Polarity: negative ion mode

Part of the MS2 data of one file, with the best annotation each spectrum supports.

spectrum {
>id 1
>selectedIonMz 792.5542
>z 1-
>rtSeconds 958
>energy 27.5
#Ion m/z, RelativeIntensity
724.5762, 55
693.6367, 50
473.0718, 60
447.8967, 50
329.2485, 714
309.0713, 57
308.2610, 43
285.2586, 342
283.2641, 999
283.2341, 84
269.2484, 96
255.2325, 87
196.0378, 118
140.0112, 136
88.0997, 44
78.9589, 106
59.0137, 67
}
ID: Fragments are those of a phosphatidylethanolamine. Mass fits PE 18:0_22:5, C45H80NO8P, as [M-H]-.
Peak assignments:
- m/z 329.2485 C22H33O2-
- m/z 285.2586 C21H33-
- m/z 283.2641 C18H35O2-
- m/z 269.2484 C17H33O2-
- m/z 255.2325 C16H31O2-
- m/z 196.0378 C5H11NO5P-
- m/z 140.0112 C2H7NO4P-
- m/z 78.9589 O3P-
- m/z 59.0137 C2H3O2-

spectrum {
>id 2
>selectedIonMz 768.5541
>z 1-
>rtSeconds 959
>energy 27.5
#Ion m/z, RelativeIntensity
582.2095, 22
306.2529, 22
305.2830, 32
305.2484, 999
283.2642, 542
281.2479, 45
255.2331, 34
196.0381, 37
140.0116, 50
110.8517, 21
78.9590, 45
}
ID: Head-group and chain ions give phosphatidylethanolamine: PE 18:0_20:3, C43H80NO8P, [M-H]-. Double-bond positions are not determined.
Peak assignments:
- m/z 305.2484 C20H33O2-
- m/z 283.2642 C18H35O2-
- m/z 281.2479 C18H33O2-
- m/z 140.0116 C2H7NO4P-
- m/z 78.9590 O3P-

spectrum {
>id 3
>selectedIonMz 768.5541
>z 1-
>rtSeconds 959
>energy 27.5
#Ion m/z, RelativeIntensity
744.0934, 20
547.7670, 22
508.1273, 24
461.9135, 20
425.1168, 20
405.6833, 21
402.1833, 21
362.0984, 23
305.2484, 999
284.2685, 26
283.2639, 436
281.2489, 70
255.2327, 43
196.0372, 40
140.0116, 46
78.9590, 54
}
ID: Level 3: PE 18:0_20:3 | C43H80NO8P | [M-H]-. Double-bond positions are not determined.
Peak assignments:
- m/z 305.2484 C20H33O2-
- m/z 283.2639 C18H35O2-
- m/z 281.2489 C18H33O2-
- m/z 255.2327 C16H31O2-
- m/z 140.0116 C2H7NO4P-
- m/z 78.9590 O3P-

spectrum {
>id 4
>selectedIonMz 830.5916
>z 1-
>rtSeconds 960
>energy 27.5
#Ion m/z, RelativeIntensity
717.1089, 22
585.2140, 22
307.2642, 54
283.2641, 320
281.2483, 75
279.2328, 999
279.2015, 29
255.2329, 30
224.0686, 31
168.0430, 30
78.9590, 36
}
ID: Ion C45H85NO10P-, likely [M+HCOO]- of C44H84NO8P; structure open. Class: Glycerophospholipids. Confidence 0.94.
Peak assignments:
- m/z 307.2642 C20H35O2-
- m/z 283.2641 C18H35O2-
- m/z 281.2483 C18H33O2-
- m/z 279.2328 C18H31O2-

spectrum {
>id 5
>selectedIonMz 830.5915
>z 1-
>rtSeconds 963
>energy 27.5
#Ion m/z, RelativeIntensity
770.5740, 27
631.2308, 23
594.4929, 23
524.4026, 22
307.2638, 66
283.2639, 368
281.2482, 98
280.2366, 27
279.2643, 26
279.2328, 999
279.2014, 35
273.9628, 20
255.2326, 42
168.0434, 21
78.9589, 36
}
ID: Ion C45H85NO10P-, likely [M+HCOO]- of C44H84NO8P; structure open. Class: Glycerophospholipids. Confidence 0.95.
Peak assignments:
- m/z 307.2638 C20H35O2-
- m/z 283.2639 C18H35O2-
- m/z 281.2482 C18H33O2-
- m/z 279.2328 C18H31O2-
- m/z 255.2326 C16H31O2-

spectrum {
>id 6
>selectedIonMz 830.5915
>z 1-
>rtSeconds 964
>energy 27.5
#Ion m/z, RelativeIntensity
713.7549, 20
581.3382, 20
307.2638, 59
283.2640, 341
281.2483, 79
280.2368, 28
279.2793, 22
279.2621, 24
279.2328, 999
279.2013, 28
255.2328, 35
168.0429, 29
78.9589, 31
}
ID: Ion C45H85NO10P-, likely [M+HCOO]- of C44H84NO8P; structure open. Class: Glycerophospholipids. Confidence 0.95.
Peak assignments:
- m/z 307.2638 C20H35O2-
- m/z 283.2640 C18H35O2-
- m/z 281.2483 C18H33O2-
- m/z 279.2328 C18H31O2-

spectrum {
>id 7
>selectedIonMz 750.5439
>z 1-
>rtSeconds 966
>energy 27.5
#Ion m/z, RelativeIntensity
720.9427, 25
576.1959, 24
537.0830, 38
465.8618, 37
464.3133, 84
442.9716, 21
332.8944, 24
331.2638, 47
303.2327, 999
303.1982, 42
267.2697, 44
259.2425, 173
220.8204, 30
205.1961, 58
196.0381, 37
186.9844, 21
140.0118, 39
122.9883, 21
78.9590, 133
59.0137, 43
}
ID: Ion C43H77NO7P-, likely [M-H]- of C43H78NO7P; structure open. Confidence 0.97.
Peak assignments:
- m/z 464.3133 C23H47NO6P-
- m/z 331.2638 C22H35O2-
- m/z 303.2327 C20H31O2-
- m/z 267.2697 C18H35O-
- m/z 259.2425 C19H31-
- m/z 205.1961 C15H25-
- m/z 78.9590 O3P-
- m/z 59.0137 C2H3O2-

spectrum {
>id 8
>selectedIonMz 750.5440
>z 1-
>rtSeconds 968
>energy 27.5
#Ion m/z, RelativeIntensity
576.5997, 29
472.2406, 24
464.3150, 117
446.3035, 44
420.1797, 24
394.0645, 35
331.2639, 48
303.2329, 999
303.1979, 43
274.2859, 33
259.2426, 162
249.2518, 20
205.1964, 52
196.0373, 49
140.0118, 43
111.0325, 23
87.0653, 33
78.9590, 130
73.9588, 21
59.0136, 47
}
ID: Ion C43H77NO7P-, likely [M-H]- of C43H78NO7P; structure open. Class: Glycerophospholipids. Confidence 0.98.
Peak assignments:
- m/z 464.3150 C23H47NO6P-
- m/z 446.3035 C23H45NO5P-
- m/z 331.2639 C22H35O2-
- m/z 303.2329 C20H31O2-
- m/z 259.2426 C19H31-
- m/z 205.1964 C15H25-
- m/z 196.0373 C5H11NO5P-
- m/z 140.0118 C2H7NO4P-
- m/z 78.9590 O3P-
- m/z 59.0136 C2H3O2-

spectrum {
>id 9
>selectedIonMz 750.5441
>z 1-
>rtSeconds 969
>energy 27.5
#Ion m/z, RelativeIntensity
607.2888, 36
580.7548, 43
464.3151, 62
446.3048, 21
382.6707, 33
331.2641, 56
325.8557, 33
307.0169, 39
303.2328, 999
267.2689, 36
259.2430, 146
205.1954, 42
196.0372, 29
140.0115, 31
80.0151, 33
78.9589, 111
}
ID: Ion C43H77NO7P-, likely [M-H]- of C43H78NO7P; structure open. Class: Glycerophospholipids. Confidence 0.97.
Peak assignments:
- m/z 464.3151 C23H47NO6P-
- m/z 331.2641 C22H35O2-
- m/z 303.2328 C20H31O2-
- m/z 259.2430 C19H31-
- m/z 205.1954 C15H25-
- m/z 78.9589 O3P-

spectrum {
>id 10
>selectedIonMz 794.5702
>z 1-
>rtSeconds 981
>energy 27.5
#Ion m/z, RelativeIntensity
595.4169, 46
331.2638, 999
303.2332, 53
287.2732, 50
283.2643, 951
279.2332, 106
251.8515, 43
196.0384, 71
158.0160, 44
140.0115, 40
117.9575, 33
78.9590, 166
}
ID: Head-group and chain ions give phosphatidylethanolamine: PE 18:0_22:4, C45H82NO8P, [M-H]-. Chain lengths come from the fragments; sn-positions and double-bond positions are open.
Peak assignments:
- m/z 331.2638 C22H35O2-
- m/z 303.2332 C20H31O2-
- m/z 283.2643 C18H35O2-
- m/z 279.2332 C18H31O2-
- m/z 196.0384 C5H11NO5P-
- m/z 78.9590 O3P-

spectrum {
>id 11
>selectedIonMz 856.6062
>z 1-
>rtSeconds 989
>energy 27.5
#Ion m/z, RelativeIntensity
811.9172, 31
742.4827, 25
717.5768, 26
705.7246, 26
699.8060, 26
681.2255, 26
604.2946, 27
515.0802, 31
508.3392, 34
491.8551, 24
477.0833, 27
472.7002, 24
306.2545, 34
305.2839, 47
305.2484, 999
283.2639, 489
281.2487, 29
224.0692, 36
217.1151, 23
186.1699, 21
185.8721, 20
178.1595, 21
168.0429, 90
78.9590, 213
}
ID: Ion C47H87NO10P-, likely [M+HCOO]- of C46H86NO8P; structure open. Class: Glycerophospholipids. Confidence 0.93.
Peak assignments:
- m/z 305.2839 C21H37O-
- m/z 305.2484 C20H33O2-
- m/z 283.2639 C18H35O2-
- m/z 168.0429 C4H11NO4P-
- m/z 78.9590 O3P-

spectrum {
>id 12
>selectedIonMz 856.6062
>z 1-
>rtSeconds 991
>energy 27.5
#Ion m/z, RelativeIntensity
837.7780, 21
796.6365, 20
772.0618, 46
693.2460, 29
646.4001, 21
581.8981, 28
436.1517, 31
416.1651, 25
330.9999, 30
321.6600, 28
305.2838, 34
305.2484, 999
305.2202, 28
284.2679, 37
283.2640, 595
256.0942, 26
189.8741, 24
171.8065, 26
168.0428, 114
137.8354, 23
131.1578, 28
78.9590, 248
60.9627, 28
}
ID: Ion C47H87NO10P-, likely [M+HCOO]- of C46H86NO8P; structure open. Confidence 0.93.
Peak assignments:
- m/z 305.2484 C20H33O2-
- m/z 283.2640 C18H35O2-
- m/z 168.0428 C4H11NO4P-
- m/z 78.9590 O3P-

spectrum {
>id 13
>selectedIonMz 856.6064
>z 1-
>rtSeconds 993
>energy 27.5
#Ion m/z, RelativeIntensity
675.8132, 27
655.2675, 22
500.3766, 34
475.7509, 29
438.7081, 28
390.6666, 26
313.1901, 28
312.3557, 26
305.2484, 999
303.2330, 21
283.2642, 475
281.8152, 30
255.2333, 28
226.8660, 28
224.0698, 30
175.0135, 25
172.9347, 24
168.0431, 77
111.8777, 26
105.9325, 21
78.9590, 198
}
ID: Ion C47H87NO10P-, likely [M+HCOO]- of C46H86NO8P; structure open. Class: Glycerophospholipids. Confidence 0.93.
Peak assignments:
- m/z 305.2484 C20H33O2-
- m/z 283.2642 C18H35O2-
- m/z 168.0431 C4H11NO4P-
- m/z 78.9590 O3P-

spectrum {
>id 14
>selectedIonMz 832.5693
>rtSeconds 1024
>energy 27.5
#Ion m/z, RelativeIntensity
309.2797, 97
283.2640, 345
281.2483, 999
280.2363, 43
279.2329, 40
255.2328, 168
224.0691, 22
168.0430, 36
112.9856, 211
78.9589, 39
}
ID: Not annotated.

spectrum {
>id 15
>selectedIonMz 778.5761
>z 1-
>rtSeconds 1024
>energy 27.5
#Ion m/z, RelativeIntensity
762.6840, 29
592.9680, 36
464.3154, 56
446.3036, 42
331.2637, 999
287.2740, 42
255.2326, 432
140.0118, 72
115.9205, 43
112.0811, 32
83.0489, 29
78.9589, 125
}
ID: Ion C45H81NO7P-, likely [M-H]- of C45H82NO7P; structure open. Confidence 0.95.
Peak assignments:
- m/z 464.3154 C23H47NO6P-
- m/z 446.3036 C23H45NO5P-
- m/z 331.2637 C22H35O2-
- m/z 287.2740 C21H35-
- m/z 255.2326 C16H31O2-
- m/z 140.0118 C2H7NO4P-
- m/z 78.9589 O3P-

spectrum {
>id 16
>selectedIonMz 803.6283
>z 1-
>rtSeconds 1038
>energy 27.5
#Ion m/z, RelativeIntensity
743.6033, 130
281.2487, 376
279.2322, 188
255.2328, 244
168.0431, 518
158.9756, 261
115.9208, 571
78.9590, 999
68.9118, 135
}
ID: [M+HCOO]- of SM 38:1;O2, C43H87N2O6P. Confidence 0.92.
Peak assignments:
- m/z 281.2487 C18H33O2-
- m/z 279.2322 C18H31O2-
- m/z 255.2328 C16H31O2-
- m/z 168.0431 C4H11NO4P-
- m/z 78.9590 O3P-

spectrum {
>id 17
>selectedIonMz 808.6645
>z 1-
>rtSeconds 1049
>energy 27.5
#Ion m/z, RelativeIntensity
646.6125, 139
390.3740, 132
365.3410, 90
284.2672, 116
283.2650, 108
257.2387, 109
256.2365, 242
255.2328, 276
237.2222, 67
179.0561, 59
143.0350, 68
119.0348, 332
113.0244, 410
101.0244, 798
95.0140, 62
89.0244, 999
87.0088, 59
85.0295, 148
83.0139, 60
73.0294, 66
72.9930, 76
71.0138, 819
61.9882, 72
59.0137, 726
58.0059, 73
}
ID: Ion C48H90NO8-, likely [M-H]- of C48H91NO8; structure open. Confidence 0.91.
Peak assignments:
- m/z 646.6125 C42H80NO3-
- m/z 390.3740 C26H48NO-
- m/z 283.2650 C18H35O2-
- m/z 255.2328 C16H31O2-
- m/z 237.2222 C16H29O-
- m/z 179.0561 C6H11O6-
- m/z 143.0350 C6H7O4-
- m/z 119.0348 C4H7O4-
- m/z 113.0244 C5H5O3-
- m/z 101.0244 C4H5O3-
- m/z 95.0140 C5H3O2-
- m/z 89.0244 C3H5O3-
- m/z 87.0088 C3H3O3-
- m/z 85.0295 C4H5O2-
- m/z 83.0139 C4H3O2-
- m/z 73.0294 C3H5O2-
- m/z 72.9930 C2HO3-
- m/z 71.0138 C3H3O2-
- m/z 59.0137 C2H3O2-

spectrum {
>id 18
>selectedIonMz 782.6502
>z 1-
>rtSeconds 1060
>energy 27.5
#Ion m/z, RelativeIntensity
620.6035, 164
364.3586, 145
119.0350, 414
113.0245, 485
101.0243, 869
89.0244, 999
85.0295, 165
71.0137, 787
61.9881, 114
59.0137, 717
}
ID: Ion formula C46H88NO8-; adduct and structure open. Confidence 0.91.
Peak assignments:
- m/z 364.3586 C24H46NO-
- m/z 119.0350 C4H7O4-
- m/z 113.0245 C5H5O3-
- m/z 101.0243 C4H5O3-
- m/z 89.0244 C3H5O3-
- m/z 85.0295 C4H5O2-
- m/z 71.0137 C3H3O2-
- m/z 59.0137 C2H3O2-
